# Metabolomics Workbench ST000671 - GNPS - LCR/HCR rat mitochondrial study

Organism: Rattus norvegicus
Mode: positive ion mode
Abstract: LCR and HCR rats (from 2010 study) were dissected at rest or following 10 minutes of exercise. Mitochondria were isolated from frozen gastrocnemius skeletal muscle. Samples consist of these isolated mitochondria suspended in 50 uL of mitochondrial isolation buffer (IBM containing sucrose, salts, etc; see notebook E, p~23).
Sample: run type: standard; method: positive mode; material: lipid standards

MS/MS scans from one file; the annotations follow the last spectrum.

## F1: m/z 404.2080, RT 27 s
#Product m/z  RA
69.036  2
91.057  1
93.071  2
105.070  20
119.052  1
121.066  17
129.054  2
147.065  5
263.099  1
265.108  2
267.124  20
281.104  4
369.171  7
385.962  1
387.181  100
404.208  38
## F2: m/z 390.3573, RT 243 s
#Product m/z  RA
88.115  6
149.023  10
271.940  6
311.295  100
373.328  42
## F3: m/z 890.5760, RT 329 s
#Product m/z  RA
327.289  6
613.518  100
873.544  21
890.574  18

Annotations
F1 (404.2080): Likely formula C22H26O6 ([M+NH4]+, ion C22H30NO6+).
Structure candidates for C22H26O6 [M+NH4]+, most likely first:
  Cc1ccc(C2OC3COC(c4ccc(C)cc4)OC3C(C(O)CO)O2)cc1 (47%)
  Cc1cccc(C2OC3COC(c4cccc(C)c4)OC3C(C(O)CO)O2)c1 (6%)
  Cc1ccccc1C1OC2COC(c3ccccc3C)OC2C(C(O)CO)O1 (5%)
  Cc1ccc(C2OCC(C3OC(c4ccc(C)cc4)OC3C(O)CO)O2)cc1 (4%)
  not listed (38%)
Annotated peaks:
  105.070 C8H9+
  121.066 C8H9O+
  147.065 C6H11O4+
  267.124 C14H19O5+
  369.171 C22H25O5+
  387.181 C22H27O6+
  404.208 C22H30NO6+ precursor
F2 (390.3573): Composition C22H48NO4+; not identified further.
Structure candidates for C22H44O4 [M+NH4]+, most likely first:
  2-(2-hydroxyethoxy)ethyl octadecanoate, CCCCCCCCCCCCCCCCCC(=O)OCCOCCO (35%)
  not listed (65%)
Annotated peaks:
  311.295 C20H39O2+
F3 (890.5760): Likely formula C46H81O13P ([M+NH4]+, ion C46H85NO13P+). Likely class: Glycerophospholipids. (p = 0.99).
Annotated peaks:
  327.289 C20H39O3+
  613.518 C40H69O4+
  873.544 C46H82O13P+
  890.574 C46H85NO13P+ precursor
